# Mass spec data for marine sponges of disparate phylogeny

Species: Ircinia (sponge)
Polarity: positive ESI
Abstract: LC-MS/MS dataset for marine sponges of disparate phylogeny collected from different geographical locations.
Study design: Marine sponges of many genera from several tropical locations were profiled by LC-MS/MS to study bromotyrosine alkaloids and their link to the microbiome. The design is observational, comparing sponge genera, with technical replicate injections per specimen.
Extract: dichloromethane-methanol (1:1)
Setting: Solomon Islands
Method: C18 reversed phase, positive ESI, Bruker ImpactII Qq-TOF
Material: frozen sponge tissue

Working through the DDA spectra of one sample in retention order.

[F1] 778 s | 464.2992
[86.0594,4] "C4H8NO+", [95.0849,3], [114.0541,59] "C5H8NO2+", [115.0576,3], [137.1317,2], [219.0640,9] "C12H11O4+", [248.0904,2], [357.2048,2], [400.2469,7] "C24H34NO4+ (C2H8O2 lost)", [404.2783,3], [432.2726,100] "C25H38NO5+ (CH4O lost)", [433.2759,27], [434.2794,4]
-> Likely formula C26H41NO6 ([M+H]+, ion C26H42NO6+).

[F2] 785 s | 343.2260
[95.0854,10] "C7H11+", [109.1008,9] "C8H13+", [121.1022,5], [123.1164,8] "C9H15+", [137.1322,17], [139.0388,10] "C7H7O3+", [153.0172,7], [153.0544,56] "C8H9O3+", [161.0596,8] "C10H9O2+", [191.0697,28] "C11H11O3+", [193.0859,46] "C11H13O3+", [194.0881,7], [205.0852,6] "C12H13O3+", [219.1020,23] "C13H15O3+", [341.2115,9], [343.2268,100] "precursor"
-> Composition C22H31O3+; not identified further.
Structure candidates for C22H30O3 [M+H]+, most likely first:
  Trichothecrotocin J, COc1cc2c(cc1O)C=CC(C)(CCC=C(C)CCC=C(C)C)O2 (0.30)
  Metachromin U, C=C1CCCC(C)(C)C1CCC1(C)C=Cc2cc(O)cc(OC)c2O1 (0.10)
  something else (0.60)

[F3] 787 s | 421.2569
[81.0697,3], [95.0854,7] "C7H11+", [107.0856,4], [109.1006,4], [119.0857,3], [121.1011,3], [123.1168,4] "C9H15+", [137.1322,7], [163.0382,3], [163.1477,5] "C12H19+", [169.0491,2], [173.0588,4], [177.1636,2], [189.0538,7] "C11H9O3+", [197.0078,3], [201.0541,10] "C12H9O3+", [205.0854,6] "C12H13O3+", [215.0696,2], [229.0335,3], [297.1852,2], [307.1702,2], [325.1795,5] "C21H25O3+ (C3H12O3 lost)", [357.2062,3], [389.2325,100] "C23H33O5+ (CH4O lost)", [390.2362,23], [391.2384,3], [403.2480,25] "C24H35O5+ (H2O lost)", [404.2520,6]
-> Best ion formula, uncertain: C24H37O6+.

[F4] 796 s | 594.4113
[86.0963,14] "C5H12N+", [104.1069,2], [124.9996,15] "C2H6O4P+", [166.0626,2], [184.0737,100], [184.1757,3], [185.0763,16], [186.0777,2], [594.4150,68] "precursor"
-> Likely formula C30H60NO8P ([M+H]+, ion C30H61NO8P+). Class: Glycerophospholipids.

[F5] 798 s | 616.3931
[86.0960,11] "C5H12N+", [146.9814,90] "C2H5NaO4P+", [245.0183,3], [282.1090,3], [411.3473,8] "C25H47O4+", [412.3492,3], [433.3282,4], [557.3240,8] "C27H51NaO8P+ (C3H9N lost)", [558.3252,3], [613.3873,6], [613.8879,5], [616.3956,100] "precursor"
-> Likely formula C30H60NO8P ([M+Na]+, ion C30H60NNaO8P+).

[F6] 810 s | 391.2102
[81.0700,19] "C6H9+", [95.0852,59] "C7H11+", [105.0695,14] "C8H9+", [107.0851,15] "C8H11+", [109.1010,18] "C8H13+", [119.0485,15] "C8H7O+", [119.0851,18] "C9H11+", [121.1006,20] "C9H13+", [123.1161,22] "C9H15+", [133.1010,15] "C10H13+", [137.1320,100], [147.0433,13] "C9H7O2+", [175.1479,16] "C13H19+", [177.1632,29], [179.0695,19] "C10H11O3+", [189.1628,13] "C14H21+", [191.1790,14] "C14H23+", [217.0491,14] "C12H9O4+", [235.0595,26] "C12H11O5+", [325.1800,23] "C21H25O3+ (CH6O3 lost)", [327.1586,18] "C20H23O4+ (C2H8O2 lost)", [331.1903,16] "C20H27O4+ (C2H4O2 lost)", [341.1752,16] "C21H25O4+ (CH6O2 lost)", [357.2060,20], [359.1855,56] "C21H27O5+ (CH4O lost)", [373.2005,14] "C22H29O5+ (H2O lost)", [389.2320,39], [391.2118,38] "precursor"
-> Likely formula C22H30O6 ([M+H]+, ion C22H31O6+).

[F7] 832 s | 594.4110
[86.0964,5] "C5H12N+", [124.9992,5] "C2H6O4P+", [184.0730,100] "C5H15NO4P+", [185.0760,5], [594.4135,37] "precursor"
-> Likely formula C30H60NO8P ([M+H]+, ion C30H61NO8P+).

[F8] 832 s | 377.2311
[81.0695,17] "C6H9+", [95.0850,36] "C7H11+", [107.0849,12] "C8H11+", [109.1009,13] "C8H13+", [113.0228,14] "C5H5O3+", [121.1005,17] "C9H13+", [123.1160,15] "C9H15+", [137.1319,33], [147.0436,11] "C9H7O2+", [155.0332,21] "C7H7O4+", [167.0696,12] "C9H11O3+", [177.1631,17], [179.0695,61] "C10H11O3+", [185.0260,30], [189.0538,27] "C11H9O3+", [193.0488,22] "C10H9O4+", [203.1788,22] "C15H23+", [221.0802,21] "C12H13O4+", [223.0417,15], [225.0576,31], [251.0727,13], [271.1684,23] "C18H23O2+", [313.1790,29] "C20H25O3+ (C2H8O2 lost)", [327.1942,17] "C21H27O3+ (CH6O2 lost)", [345.2052,100] "C21H29O4+ (CH4O lost)", [346.2086,22], [375.1986,39], [377.2311,43] "precursor"
-> Likely formula C22H32O5 ([M+H]+, ion C22H33O5+).
